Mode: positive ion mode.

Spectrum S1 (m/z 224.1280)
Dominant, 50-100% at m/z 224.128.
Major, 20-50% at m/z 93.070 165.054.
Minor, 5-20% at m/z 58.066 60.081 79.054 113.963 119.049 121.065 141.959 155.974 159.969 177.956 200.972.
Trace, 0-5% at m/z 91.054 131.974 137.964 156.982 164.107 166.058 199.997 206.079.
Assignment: The ion is C12H18NO3+. Elutes at 0.6 min.
Fragment ions: 224.128 C12H18NO3+ (precursor); 165.054 C9H9O3+ (loss of C3H9N); 164.107 C10H14NO+ (loss of C2H4O2); 121.065 C8H9O+; 119.049 C8H7O+; 93.070 C7H9+; 91.054 C7H7+; 79.054 C6H7+; 60.081 C3H10N+; 58.066 C3H8N+

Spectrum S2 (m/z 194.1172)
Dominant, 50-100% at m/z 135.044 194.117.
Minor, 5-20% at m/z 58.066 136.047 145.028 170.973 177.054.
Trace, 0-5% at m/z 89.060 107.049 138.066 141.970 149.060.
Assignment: The ion is C11H16NO2+. Elutes at 0.7 min.
Fragment ions: 194.117 C11H16NO2+ (precursor); 149.060 C9H9O2+ (loss of C2H7N); 135.044 C8H7O2+ (loss of C3H9N); 107.049 C7H7O+ (loss of C4H9NO); 58.066 C3H8N+
Ranked candidates for C11H16NO2 [M]+: (4-carboxyphenyl)methyl-trimethylazanium, C[N+](C)(C)Cc1ccc(C(=O)O)cc1 15%; something else 85%

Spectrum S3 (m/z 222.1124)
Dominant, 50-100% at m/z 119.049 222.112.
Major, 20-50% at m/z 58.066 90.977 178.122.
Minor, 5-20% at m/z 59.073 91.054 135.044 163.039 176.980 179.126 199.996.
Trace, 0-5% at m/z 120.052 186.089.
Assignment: The ion is C12H16NO3+. Elutes at 0.8 min.
Fragment ions: 222.112 C12H16NO3+ (precursor); 178.122 C11H16NO+ (loss of CO2); 163.039 C9H7O3+ (loss of C3H9N); 135.044 C8H7O2+ (loss of C4H9NO); 119.049 C8H7O+; 91.054 C7H7+; 58.066 C3H8N+
Ranked candidates for C12H16NO3 [M]+: C[N+](C)(C)CC(=O)c1ccc(C(=O)O)cc1 (in silico) 9%; C[N+](C)(C)C(C(=O)O)C(=O)c1ccccc1 (in silico) 7%; something else 84%

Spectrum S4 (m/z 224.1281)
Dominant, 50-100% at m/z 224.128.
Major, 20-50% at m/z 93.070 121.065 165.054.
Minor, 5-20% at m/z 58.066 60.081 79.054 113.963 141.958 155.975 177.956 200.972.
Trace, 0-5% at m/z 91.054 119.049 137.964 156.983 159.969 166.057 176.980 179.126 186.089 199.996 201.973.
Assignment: The ion is C12H18NO3+. Elutes at 1.1 min.
Fragment ions: 224.128 C12H18NO3+ (precursor); 165.054 C9H9O3+ (loss of C3H9N); 121.065 C8H9O+; 119.049 C8H7O+; 93.070 C7H9+; 91.054 C7H7+; 79.054 C6H7+; 60.081 C3H10N+; 58.066 C3H8N+

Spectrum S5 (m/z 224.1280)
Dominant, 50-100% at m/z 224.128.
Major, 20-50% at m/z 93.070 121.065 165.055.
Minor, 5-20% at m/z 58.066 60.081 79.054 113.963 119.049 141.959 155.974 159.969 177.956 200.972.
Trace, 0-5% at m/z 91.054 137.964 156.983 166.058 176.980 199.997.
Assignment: The ion is C12H18NO3+. Elutes at 1.3 min.
Fragment ions: 224.128 C12H18NO3+ (precursor); 165.055 C9H9O3+ (loss of C3H9N); 121.065 C8H9O+; 119.049 C8H7O+; 93.070 C7H9+; 91.054 C7H7+; 79.054 C6H7+; 60.081 C3H10N+; 58.066 C3H8N+

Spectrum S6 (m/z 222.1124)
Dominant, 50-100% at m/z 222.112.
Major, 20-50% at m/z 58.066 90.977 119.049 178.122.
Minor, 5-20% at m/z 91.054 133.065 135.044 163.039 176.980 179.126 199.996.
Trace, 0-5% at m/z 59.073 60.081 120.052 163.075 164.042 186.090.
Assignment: The ion is C12H16NO3+. Elutes at 1.5 min.
Fragment ions: 222.112 C12H16NO3+ (precursor); 178.122 C11H16NO+ (loss of CO2); 163.075 C10H11O2+ (loss of C2H5NO); 163.039 C9H7O3+ (loss of C3H9N); 135.044 C8H7O2+ (loss of C4H9NO); 133.065 C9H9O+ (loss of C3H7NO2); 119.049 C8H7O+; 91.054 C7H7+; 60.081 C3H10N+; 58.066 C3H8N+
Ranked candidates for C12H16NO3 [M]+: C[N+](C)(C)CC(=O)c1ccc(C(=O)O)cc1 (in silico) 9%; C[N+](C)(C)C(C(=O)O)C(=O)c1ccccc1 (in silico) 7%; something else 84%

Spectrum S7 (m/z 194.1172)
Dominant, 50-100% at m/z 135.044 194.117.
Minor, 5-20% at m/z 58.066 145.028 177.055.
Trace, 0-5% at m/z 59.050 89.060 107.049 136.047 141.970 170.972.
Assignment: The ion is C11H16NO2+. Elutes at 1.6 min.
Fragment ions: 194.117 C11H16NO2+ (precursor); 135.044 C8H7O2+ (loss of C3H9N); 107.049 C7H7O+ (loss of C4H9NO); 59.050 C3H7O+; 58.066 C3H8N+
Ranked candidates for C11H16NO2 [M]+: (4-carboxyphenyl)methyl-trimethylazanium, C[N+](C)(C)Cc1ccc(C(=O)O)cc1 15%; something else 85%

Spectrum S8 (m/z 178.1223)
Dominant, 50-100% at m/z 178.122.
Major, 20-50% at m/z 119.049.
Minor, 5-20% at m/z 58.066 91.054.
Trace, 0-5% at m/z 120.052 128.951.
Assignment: The ion is C11H16NO+. Likely class: Benzene and substituted derivatives. Elutes at 1.6 min.
Fragment ions: 178.122 C11H16NO+ (precursor); 119.049 C8H7O+ (loss of C3H9N); 91.054 C7H7+ (loss of C4H9NO); 58.066 C3H8N+
Ranked candidates for C11H16NO [M]+: (3-formylphenyl)methyl-trimethylazanium, C[N+](C)(C)Cc1cccc(C=O)c1 34%; (2-formylphenyl)methyl-trimethylazanium, C[N+](C)(C)Cc1ccccc1C=O 27%; trimethyl(phenacyl)azanium, C[N+](C)(C)CC(=O)c1ccccc1 16%; (4-formylphenyl)methyl-trimethylazanium, C[N+](C)(C)Cc1ccc(C=O)cc1 4%; something else 19%

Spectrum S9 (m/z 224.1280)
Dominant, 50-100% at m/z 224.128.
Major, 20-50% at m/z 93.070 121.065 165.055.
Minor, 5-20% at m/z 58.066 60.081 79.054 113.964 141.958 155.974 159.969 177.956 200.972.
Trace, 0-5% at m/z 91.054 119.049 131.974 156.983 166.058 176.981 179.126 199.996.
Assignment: The ion is C12H18NO3+. Elutes at 1.7 min.
Fragment ions: 224.128 C12H18NO3+ (precursor); 165.055 C9H9O3+ (loss of C3H9N); 121.065 C8H9O+; 119.049 C8H7O+; 93.070 C7H9+; 91.054 C7H7+; 79.054 C6H7+; 60.081 C3H10N+; 58.066 C3H8N+

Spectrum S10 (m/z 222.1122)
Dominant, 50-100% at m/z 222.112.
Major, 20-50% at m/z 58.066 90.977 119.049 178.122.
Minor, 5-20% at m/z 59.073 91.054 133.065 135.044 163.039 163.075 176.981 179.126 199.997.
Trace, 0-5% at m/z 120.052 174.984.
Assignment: The ion is C12H16NO3+. Elutes at 1.7 min.
Fragment ions: 222.112 C12H16NO3+ (precursor); 178.122 C11H16NO+ (loss of CO2); 163.075 C10H11O2+ (loss of C2H5NO); 163.039 C9H7O3+ (loss of C3H9N); 135.044 C8H7O2+ (loss of C4H9NO); 133.065 C9H9O+ (loss of C3H7NO2); 119.049 C8H7O+; 91.054 C7H7+; 58.066 C3H8N+
Ranked candidates for C12H16NO3 [M]+: C[N+](C)(C)CC(=O)c1ccc(C(=O)O)cc1 (in silico) 9%; C[N+](C)(C)C(C(=O)O)C(=O)c1ccccc1 (in silico) 7%; something else 84%

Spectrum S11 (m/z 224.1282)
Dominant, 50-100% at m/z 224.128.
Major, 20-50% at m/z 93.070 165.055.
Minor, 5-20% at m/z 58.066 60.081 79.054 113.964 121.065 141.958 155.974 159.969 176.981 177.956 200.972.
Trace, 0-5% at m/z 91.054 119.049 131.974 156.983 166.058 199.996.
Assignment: The ion is C12H18NO3+. Elutes at 1.9 min.
Fragment ions: 224.128 C12H18NO3+ (precursor); 165.055 C9H9O3+ (loss of C3H9N); 121.065 C8H9O+; 119.049 C8H7O+; 93.070 C7H9+; 91.054 C7H7+; 79.054 C6H7+; 60.081 C3H10N+; 58.066 C3H8N+

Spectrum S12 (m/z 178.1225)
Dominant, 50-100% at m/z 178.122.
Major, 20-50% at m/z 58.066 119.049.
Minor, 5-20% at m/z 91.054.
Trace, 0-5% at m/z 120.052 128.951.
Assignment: The ion is C11H16NO+. Likely class: Benzene and substituted derivatives. Elutes at 1.9 min.
Fragment ions: 178.122 C11H16NO+ (precursor); 119.049 C8H7O+ (loss of C3H9N); 91.054 C7H7+ (loss of C4H9NO); 58.066 C3H8N+
Ranked candidates for C11H16NO [M]+: (3-formylphenyl)methyl-trimethylazanium, C[N+](C)(C)Cc1cccc(C=O)c1 34%; (2-formylphenyl)methyl-trimethylazanium, C[N+](C)(C)Cc1ccccc1C=O 27%; trimethyl(phenacyl)azanium, C[N+](C)(C)CC(=O)c1ccccc1 16%; (4-formylphenyl)methyl-trimethylazanium, C[N+](C)(C)Cc1ccc(C=O)cc1 4%; something else 19%

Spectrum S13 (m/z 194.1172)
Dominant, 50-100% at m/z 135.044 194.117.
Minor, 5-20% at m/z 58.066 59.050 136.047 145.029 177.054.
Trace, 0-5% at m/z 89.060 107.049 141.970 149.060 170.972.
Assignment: The ion is C11H16NO2+. Elutes at 1.9 min.
Fragment ions: 194.117 C11H16NO2+ (precursor); 149.060 C9H9O2+ (loss of C2H7N); 135.044 C8H7O2+ (loss of C3H9N); 107.049 C7H7O+ (loss of C4H9NO); 59.050 C3H7O+; 58.066 C3H8N+
Ranked candidates for C11H16NO2 [M]+: (4-carboxyphenyl)methyl-trimethylazanium, C[N+](C)(C)Cc1ccc(C(=O)O)cc1 15%; something else 85%

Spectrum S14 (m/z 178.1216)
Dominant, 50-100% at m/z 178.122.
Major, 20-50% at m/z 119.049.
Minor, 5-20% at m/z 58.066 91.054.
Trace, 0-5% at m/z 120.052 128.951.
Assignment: The ion is C11H16NO+. Likely class: Benzene and substituted derivatives. Elutes at 2.1 min.
Fragment ions: 178.122 C11H16NO+ (precursor); 119.049 C8H7O+ (loss of C3H9N); 91.054 C7H7+ (loss of C4H9NO); 58.066 C3H8N+
Ranked candidates for C11H16NO [M]+: (3-formylphenyl)methyl-trimethylazanium, C[N+](C)(C)Cc1cccc(C=O)c1 34%; (2-formylphenyl)methyl-trimethylazanium, C[N+](C)(C)Cc1ccccc1C=O 27%; trimethyl(phenacyl)azanium, C[N+](C)(C)CC(=O)c1ccccc1 16%; (4-formylphenyl)methyl-trimethylazanium, C[N+](C)(C)Cc1ccc(C=O)cc1 4%; something else 19%

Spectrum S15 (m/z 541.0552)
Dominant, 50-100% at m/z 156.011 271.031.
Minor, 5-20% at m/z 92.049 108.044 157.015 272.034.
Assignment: No annotation. Elutes at 2.1 min.

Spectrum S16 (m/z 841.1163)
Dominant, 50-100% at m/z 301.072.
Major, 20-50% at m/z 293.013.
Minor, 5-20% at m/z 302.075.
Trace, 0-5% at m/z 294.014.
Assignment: Unknown. Elutes at 2.1 min.

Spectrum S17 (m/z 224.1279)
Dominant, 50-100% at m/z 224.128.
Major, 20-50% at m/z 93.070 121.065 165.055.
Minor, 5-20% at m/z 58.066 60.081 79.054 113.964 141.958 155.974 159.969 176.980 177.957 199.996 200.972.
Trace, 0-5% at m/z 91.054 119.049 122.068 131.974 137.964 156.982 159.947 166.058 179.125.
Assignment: The ion is C12H18NO3+. Elutes at 2.2 min.
Fragment ions: 224.128 C12H18NO3+ (precursor); 165.055 C9H9O3+ (loss of C3H9N); 121.065 C8H9O+; 119.049 C8H7O+; 93.070 C7H9+; 91.054 C7H7+; 79.054 C6H7+; 60.081 C3H10N+; 58.066 C3H8N+

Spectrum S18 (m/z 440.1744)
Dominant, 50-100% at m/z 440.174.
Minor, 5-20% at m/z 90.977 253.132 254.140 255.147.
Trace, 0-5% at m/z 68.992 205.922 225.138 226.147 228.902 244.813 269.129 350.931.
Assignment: Unassigned. Elutes at 2.2 min.

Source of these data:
Organism or sample type: Mus musculus
Acquired on: Q Exactive
Strain: C57BL/6N
Run type: standard
Material: feces
Method: C18 UHPLC, Q Exactive, positive mode
Title: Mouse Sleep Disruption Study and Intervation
Keywords: Sleep Disruption
